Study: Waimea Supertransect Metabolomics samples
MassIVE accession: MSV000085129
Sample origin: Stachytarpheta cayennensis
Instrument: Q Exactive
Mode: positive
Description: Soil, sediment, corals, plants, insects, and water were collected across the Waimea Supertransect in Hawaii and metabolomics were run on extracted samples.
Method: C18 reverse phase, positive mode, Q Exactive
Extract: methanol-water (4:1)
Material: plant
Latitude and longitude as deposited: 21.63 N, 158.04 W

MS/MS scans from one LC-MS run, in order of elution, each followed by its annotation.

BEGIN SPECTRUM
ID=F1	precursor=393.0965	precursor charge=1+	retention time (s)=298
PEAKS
[149.0227,76] (C8H5O3+)
[169.8726,67]
[215.2713,74]
[245.0584,94]
[273.0547,106]
[277.0857,300] (C18H13O3+ (C4H4O4 lost))
[277.1830,88]
[278.0933,88]
[290.0584,93]
[297.2922,77]
[301.0498,161]
[305.0803,1118] (C19H13O4+ (C3H4O3 lost))
[306.0898,162] (C19H14O4+•)
[329.0441,187]
[333.0754,950] (C20H13O5+ (C2H4O2 lost))
[337.1072,195] (C20H17O5+ (C2O2 lost))
[361.0703,1411] (C21H13O6+ (CH4O lost))
[365.1022,265] (C21H17O6+ (CO lost))
[393.0966,10000] (precursor)
END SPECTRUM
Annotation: The ion is best explained as C22H17O7+.

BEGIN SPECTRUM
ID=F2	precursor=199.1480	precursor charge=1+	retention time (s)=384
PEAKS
[87.0609,125]
[91.0547,228] (C7H7+ (C8H12 lost))
[93.0704,370] (C7H9+ (C8H10 lost))
[105.0704,262] (C8H9+ (C7H10 lost))
[106.9921,153]
[116.9617,184]
[119.0856,296] (C9H11+ (C6H8 lost))
[128.0619,206]
[129.0699,277] (C10H9+ (C5H10 lost))
[142.0775,670] (C11H10+•)
[143.0854,1257] (C11H11+ (C4H8 lost))
[155.0857,176] (C12H11+ (C3H8 lost))
[156.0931,1030] (C12H12+•)
[157.1011,3206] (C12H13+ (C3H6 lost))
[158.1087,163]
[158.1542,826]
[169.1009,596] (C13H13+ (C2H6 lost))
[169.9217,123]
[170.1089,1279] (C13H14+•)
[171.1167,3696] (C13H15+ (C2H4 lost))
[184.1246,2854] (C14H16+•)
[199.1481,10000] (precursor)
END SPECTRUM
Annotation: Composition C15H19+; not identified further.

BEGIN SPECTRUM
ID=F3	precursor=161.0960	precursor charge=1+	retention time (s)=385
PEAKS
[79.0549,200] (C6H7+ (C5H6O lost))
[91.0547,627] (C7H7+ (C4H6O lost))
[105.0702,2859] (C8H9+ (C3H4O lost))
[115.0539,168] (C9H7+ (C2H6O lost))
[119.0854,803] (C9H11+ (C2H2O lost))
[119.9573,295]
[121.0647,233] (C8H9O+ (C3H4 lost))
[128.0624,532] (C10H8+•)
[128.9504,217]
[131.0858,392] (C10H11+ (CH2O lost))
[133.0648,669] (C9H9O+ (C2H4 lost))
[133.1012,2644] (C10H13+ (CO lost))
[143.0858,612] (C11H11+ (H2O lost))
[145.0638,191]
[146.0724,1278] (C10H10O+•)
[161.0960,10000] (precursor)
END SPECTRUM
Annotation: Composition C11H13O+; not identified further.

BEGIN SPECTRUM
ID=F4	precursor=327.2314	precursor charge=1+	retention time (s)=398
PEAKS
[81.0703,1097] (C6H9+)
[95.0859,1042] (C7H11+)
[107.0859,732] (C8H11+)
[109.1013,774] (C8H13+)
[119.0857,1221] (C9H11+)
[121.1011,629] (C9H13+)
[145.1012,556] (C11H13+ (C11H18O2 lost))
[147.1167,493] (C11H15+ (C11H16O2 lost))
[157.1006,606] (C12H13+ (C10H18O2 lost))
[159.1172,1316] (C12H15+ (C10H16O2 lost))
[161.1322,486] (C12H17+ (C10H14O2 lost))
[171.1170,583] (C13H15+ (C9H16O2 lost))
[173.1323,1202] (C13H17+ (C9H14O2 lost))
[175.1479,1062] (C13H19+ (C9H12O2 lost))
[185.1327,1120] (C14H17+ (C8H14O2 lost))
[199.1478,1566] (C15H19+ (C7H12O2 lost))
[211.1485,710] (C16H19+ (C6H12O2 lost))
[225.1626,1317]
[245.1541,1744] (C16H21O2+ (C6H10 lost))
[281.2265,7432] (C21H29+ (CH2O2 lost))
[299.2377,471] (C21H31O+ (CO lost))
[327.2315,10000] (precursor)
END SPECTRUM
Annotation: Composition C22H31O2+; not identified further.
